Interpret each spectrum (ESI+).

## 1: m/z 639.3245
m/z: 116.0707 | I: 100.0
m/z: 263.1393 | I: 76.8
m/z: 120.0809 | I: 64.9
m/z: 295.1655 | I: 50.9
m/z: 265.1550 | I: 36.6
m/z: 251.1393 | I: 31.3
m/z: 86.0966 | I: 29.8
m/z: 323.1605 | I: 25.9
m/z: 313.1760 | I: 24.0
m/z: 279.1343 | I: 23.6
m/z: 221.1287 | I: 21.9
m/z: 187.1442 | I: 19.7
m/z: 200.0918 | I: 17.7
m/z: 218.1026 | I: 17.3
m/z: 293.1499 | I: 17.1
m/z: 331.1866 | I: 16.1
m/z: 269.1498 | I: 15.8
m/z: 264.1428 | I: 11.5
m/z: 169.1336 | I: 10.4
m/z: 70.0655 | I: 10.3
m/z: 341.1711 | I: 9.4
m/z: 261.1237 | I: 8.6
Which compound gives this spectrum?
Peaks explained: 263.1393 C14H19N2O3+, 120.0809 C8H10N+, 116.0707 C5H10NO2+. Ion C30H47N4O11+, likely [M+H]+ of C30H46N4O11; structure open. Class: Carboxylic acids and derivatives. Eluted at 2.6 min.
Possible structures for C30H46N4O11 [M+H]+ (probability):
- CC(C)CC(NC(=O)C(NCC(=O)C(O)C(O)C(O)CO)C(C)O)C(=O)NC(Cc1ccccc1)C(=O)N1CCCC1C(=O)O (in silico): 0.18
- other: 0.82

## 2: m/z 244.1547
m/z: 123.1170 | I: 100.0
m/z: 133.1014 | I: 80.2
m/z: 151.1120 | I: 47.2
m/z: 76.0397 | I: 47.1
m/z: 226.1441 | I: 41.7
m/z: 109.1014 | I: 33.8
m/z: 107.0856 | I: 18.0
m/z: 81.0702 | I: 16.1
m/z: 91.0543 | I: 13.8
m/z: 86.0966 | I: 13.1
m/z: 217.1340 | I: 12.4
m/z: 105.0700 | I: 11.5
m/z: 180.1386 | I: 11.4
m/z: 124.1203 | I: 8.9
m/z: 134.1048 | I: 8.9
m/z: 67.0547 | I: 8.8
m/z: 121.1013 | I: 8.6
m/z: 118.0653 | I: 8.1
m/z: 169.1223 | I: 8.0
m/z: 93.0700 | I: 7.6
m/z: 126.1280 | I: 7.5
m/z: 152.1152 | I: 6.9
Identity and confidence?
Composition C12H22NO4+; not identified further. Eluted at 2.6 min.

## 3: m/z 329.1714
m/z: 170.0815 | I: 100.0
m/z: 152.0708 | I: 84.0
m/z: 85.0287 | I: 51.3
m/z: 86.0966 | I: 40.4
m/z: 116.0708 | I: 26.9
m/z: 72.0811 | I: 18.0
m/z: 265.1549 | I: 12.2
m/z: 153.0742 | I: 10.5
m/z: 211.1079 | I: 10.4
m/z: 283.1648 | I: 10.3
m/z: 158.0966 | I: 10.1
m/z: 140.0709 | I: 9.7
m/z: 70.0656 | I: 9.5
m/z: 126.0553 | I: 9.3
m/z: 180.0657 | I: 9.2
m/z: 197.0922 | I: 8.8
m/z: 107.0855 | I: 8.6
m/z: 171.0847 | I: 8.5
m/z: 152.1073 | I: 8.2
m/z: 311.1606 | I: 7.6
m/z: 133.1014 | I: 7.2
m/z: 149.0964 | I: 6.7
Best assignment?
Ion C15H25N2O6+, likely [M+H]+ of C15H24N2O6; structure open. Eluted at 2.6 min.

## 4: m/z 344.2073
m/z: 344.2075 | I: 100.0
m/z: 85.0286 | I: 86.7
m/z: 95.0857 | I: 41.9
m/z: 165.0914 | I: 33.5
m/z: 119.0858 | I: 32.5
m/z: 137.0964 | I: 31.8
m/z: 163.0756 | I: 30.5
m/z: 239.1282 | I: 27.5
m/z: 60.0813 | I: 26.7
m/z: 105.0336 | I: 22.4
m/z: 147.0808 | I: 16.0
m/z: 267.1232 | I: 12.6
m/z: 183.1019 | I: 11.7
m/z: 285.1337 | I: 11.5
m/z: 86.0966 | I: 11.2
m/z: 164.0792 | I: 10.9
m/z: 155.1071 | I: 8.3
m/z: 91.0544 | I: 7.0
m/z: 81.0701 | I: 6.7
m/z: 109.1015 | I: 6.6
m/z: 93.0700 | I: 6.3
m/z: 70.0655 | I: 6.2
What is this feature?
Peaks explained: 165.0914 C10H13O2+, 119.0858 C9H11+, 95.0857 C7H11+, 85.0286 C4H5O2+. Lipid: CAR 10:2;O2 (C17H29NO6, [M+H]+). Eluted at 2.7 min.

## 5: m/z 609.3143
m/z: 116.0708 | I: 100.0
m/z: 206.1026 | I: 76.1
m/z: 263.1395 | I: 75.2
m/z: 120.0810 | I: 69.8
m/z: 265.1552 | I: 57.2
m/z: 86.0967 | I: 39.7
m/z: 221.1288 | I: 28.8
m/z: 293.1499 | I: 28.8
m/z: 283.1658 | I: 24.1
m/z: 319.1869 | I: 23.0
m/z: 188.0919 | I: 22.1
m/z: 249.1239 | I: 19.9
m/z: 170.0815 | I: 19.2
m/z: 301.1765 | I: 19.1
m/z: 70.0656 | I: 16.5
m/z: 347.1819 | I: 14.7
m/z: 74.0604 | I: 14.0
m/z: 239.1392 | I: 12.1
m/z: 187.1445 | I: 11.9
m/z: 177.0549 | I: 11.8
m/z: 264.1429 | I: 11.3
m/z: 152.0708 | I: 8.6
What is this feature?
Fragments: 263.1395 C14H19N2O3+, 206.1026 C8H16NO5+, 120.0810 C8H10N+, 116.0708 C5H10NO2+. Ion C29H45N4O10+, likely [M+H]+ of C29H44N4O10; structure open. Eluted at 2.7 min.

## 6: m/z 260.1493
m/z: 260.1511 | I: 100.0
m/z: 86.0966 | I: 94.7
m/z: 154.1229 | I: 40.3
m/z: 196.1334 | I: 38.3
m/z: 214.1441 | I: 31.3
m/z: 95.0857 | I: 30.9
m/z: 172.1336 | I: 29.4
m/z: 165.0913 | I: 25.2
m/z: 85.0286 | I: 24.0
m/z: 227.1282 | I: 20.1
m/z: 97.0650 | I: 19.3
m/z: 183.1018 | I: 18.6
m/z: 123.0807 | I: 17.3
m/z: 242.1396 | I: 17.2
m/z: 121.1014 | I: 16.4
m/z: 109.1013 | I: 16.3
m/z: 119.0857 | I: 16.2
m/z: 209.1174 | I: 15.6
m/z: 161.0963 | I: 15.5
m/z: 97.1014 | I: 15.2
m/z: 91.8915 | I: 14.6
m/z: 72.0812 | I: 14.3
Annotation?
Assigned ions: 214.1441 C11H20NO3+, 196.1334 C11H18NO2+, 154.1229 C9H16NO+, 86.0966 C5H12N+. Ion C12H22NO5+, likely [M+H]+ of C12H21NO5; structure open. Eluted at 2.7 min.

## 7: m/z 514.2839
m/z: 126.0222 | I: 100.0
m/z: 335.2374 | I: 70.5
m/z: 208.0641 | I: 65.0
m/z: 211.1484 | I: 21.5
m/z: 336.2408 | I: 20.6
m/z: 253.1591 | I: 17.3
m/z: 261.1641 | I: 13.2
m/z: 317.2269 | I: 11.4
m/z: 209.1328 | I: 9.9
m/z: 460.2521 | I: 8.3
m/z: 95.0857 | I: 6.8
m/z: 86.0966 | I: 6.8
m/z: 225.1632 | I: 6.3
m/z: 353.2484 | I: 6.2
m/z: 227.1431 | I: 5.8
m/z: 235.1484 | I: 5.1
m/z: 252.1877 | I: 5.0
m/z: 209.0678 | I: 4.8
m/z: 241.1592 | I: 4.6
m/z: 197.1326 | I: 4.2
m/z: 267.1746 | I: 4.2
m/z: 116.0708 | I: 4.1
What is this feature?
Composition C26H44NO7S+; not identified further. Eluted at 2.7 min.

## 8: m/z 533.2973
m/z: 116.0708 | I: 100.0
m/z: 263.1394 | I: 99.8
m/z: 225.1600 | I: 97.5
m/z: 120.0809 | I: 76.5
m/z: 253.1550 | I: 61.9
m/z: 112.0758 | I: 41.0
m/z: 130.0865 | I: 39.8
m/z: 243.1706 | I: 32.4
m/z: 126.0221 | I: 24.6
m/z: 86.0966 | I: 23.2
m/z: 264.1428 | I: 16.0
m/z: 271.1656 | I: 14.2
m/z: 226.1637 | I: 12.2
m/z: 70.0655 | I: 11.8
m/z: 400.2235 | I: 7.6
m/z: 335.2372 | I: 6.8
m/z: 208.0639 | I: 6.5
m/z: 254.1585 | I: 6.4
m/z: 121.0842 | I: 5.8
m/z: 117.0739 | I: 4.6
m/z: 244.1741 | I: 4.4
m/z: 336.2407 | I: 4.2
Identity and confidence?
Ion C27H41N4O7+, likely [M+H]+ of C27H40N4O7; structure open. Eluted at 2.7 min.

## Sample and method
Organism or sample type: Mus musculus
Mass spectrometer: Q Exactive
Method: C18 positive mode DDA Q Exactive
Material: feces
Title: Maternal Infant Mouse Antibiotics
Tags: antibiotics, milk
MassIVE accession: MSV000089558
